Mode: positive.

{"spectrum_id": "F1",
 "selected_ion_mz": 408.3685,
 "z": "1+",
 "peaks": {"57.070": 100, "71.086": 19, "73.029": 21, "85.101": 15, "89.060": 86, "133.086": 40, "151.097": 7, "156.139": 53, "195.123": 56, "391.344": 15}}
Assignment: Ion formula C22H50NO5+; adduct and structure open. Likely class: Organooxygen compounds. Estimated probability 0.99. Retention time: 9.5 min.
Peaks: 57.070 C4H9+ | 71.086 C5H11+ | 73.029 C3H5O2+ | 85.101 C6H13+ | 151.097 C6H15O4+ | 156.139 C9H18NO+ | 195.123 C8H19O5+

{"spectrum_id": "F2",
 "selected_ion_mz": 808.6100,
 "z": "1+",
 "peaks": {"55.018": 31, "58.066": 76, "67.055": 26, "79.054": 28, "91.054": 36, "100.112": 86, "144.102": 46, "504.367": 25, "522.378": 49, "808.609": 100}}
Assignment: Level 3: DGTS 40:8 | C50H81NO7 | [M+H]+. Retention time: 9.6 min.
Peaks: 55.018 C3H3O+ | 58.066 C3H8N+ | 67.055 C5H7+ | 79.054 C6H7+ | 91.054 C7H7+ | 100.112 C6H14N+ | 144.102 C7H14NO2+ | 504.367 C30H50NO5+ | 808.609 precursor

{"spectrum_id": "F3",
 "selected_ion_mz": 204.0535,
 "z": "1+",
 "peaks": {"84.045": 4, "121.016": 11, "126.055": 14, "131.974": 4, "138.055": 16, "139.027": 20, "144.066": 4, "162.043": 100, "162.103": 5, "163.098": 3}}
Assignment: Ion formula C8H11KN3O+; adduct and structure open. Another ion of the same compound would help confirm this. Estimated probability 0.98. Retention time: 9.6 min.
Peaks: 121.016 C4H6KN2+ loss of C4H5NO | 139.027 C4H8KN2O+ loss of C4H3N | 162.043 C6H9KN3+ loss of C2H2O

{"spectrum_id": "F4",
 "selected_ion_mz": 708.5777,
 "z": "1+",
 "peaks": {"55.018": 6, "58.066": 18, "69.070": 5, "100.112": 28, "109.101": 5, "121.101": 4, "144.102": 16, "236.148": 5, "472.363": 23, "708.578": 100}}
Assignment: Fragments are those of a DGTS or DGTA betaine lipid. Mass fits DGTS 32:2, C42H77NO7, as [M+H]+. Retention time: 9.6 min.
Peaks: 55.018 C3H3O+ | 58.066 C3H8N+ | 69.070 C5H9+ | 100.112 C6H14N+ | 109.101 C8H13+ | 121.101 C9H13+ | 144.102 C7H14NO2+ | 472.363 C26H50NO6+ | 708.578 precursor

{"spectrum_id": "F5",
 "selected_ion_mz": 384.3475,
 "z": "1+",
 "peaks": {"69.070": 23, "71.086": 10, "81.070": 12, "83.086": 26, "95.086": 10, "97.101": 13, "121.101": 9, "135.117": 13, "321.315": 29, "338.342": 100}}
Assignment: C23H46NO3+; most likely C23H45NO3 as [M+H]+. No structure assigned. Estimated probability 0.95. Retention time: 9.6 min.
Peaks: 69.070 C5H9+ | 71.086 C5H11+ | 81.070 C6H9+ | 83.086 C6H11+ | 95.086 C7H11+ | 97.101 C7H13+ | 121.101 C9H13+ | 135.117 C10H15+ | 321.315 C22H41O+ loss of CH5NO2 | 338.342 C22H44NO+ loss of CH2O2

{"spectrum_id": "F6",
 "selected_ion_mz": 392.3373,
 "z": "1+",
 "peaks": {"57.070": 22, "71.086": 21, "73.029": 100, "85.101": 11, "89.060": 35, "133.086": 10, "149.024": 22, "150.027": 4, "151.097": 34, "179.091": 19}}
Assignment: C21H46NO5+; most likely C21H42O5 as [M+NH4]+. No structure assigned. Estimated probability 0.78. Retention time: 9.6 min.
Possible structures for C21H42O5 [M+NH4]+ (probability): CCCCCCCCCCCCCCOCCOCCOCCOC=O (in silico) (0.19) | other (0.81)
Peaks: 57.070 C4H9+ | 71.086 C5H11+ | 73.029 C3H5O2+ | 85.101 C6H13+ | 151.097 C6H15O4+ | 179.091 C7H15O5+

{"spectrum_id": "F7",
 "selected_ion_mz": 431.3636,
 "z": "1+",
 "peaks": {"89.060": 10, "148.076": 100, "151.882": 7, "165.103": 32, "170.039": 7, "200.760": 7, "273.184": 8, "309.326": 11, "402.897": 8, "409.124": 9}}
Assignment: C27H47N2O2+; most likely C27H46N2O2 as [M+H]+. No structure assigned. Likely class: Benzene and substituted derivatives. Estimated probability 0.94. Retention time: 9.7 min.
Peaks: 148.076 C9H10NO+ | 165.103 C9H13N2O+ | 273.184 C18H25O2+ loss of C9H22N2 | 309.326 C20H41N2+ loss of C7H6O2

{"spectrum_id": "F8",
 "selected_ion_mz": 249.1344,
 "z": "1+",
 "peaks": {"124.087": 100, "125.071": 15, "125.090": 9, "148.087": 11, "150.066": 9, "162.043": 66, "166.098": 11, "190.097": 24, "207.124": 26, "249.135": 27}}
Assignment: Ion formula C12H17N4O2+; adduct and structure open. Another ion of the same compound would help confirm this. Estimated probability 0.93. Retention time: 9.8 min.
Peaks: 124.087 C6H10N3+ loss of C6H7NO2 | 125.071 C6H9N2O+ loss of C6H8N2O | 148.087 C8H10N3+ loss of C4H7NO2 | 150.066 C7H8N3O+ loss of C5H9NO | 162.043 C8H6N2O2+• | 166.098 C8H12N3O+ loss of C4H5NO | 190.097 C10H12N3O+ loss of C2H5NO | 207.124 C10H15N4O+ loss of C2H2O | 249.135 precursor

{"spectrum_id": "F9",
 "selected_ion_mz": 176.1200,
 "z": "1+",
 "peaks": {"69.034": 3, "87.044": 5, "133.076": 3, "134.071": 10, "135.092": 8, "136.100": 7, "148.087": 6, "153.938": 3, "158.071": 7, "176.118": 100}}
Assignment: Ion formula C10H14N3+; adduct and structure open. Estimated probability 0.90. Retention time: 9.8 min.
Peaks: 133.076 C8H9N2+ loss of C2H5N | 134.071 C7H8N3+ loss of C3H6 | 135.092 C8H11N2+ loss of C2H3N | 136.100 C8H12N2+• | 148.087 C8H10N3+ loss of C2H4 | 176.118 precursor

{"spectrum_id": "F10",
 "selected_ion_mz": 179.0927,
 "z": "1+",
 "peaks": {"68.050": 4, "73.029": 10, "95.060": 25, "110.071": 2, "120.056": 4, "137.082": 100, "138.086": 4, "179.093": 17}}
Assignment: Ion formula C8H11N4O+; adduct and structure open. Estimated probability 1.00. Retention time: 12.0 min.
Peaks: 95.060 C5H7N2+ loss of C3H4N2O | 120.056 C6H6N3+ loss of C2H5NO | 137.082 C6H9N4+ loss of C2H2O | 179.093 precursor

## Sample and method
Acquired on: Q Exactive
Study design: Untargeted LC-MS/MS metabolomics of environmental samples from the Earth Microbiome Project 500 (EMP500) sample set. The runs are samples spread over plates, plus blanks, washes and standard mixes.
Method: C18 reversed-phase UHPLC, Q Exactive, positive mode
Run type: blank
Study: EMP 500 Metabolomics
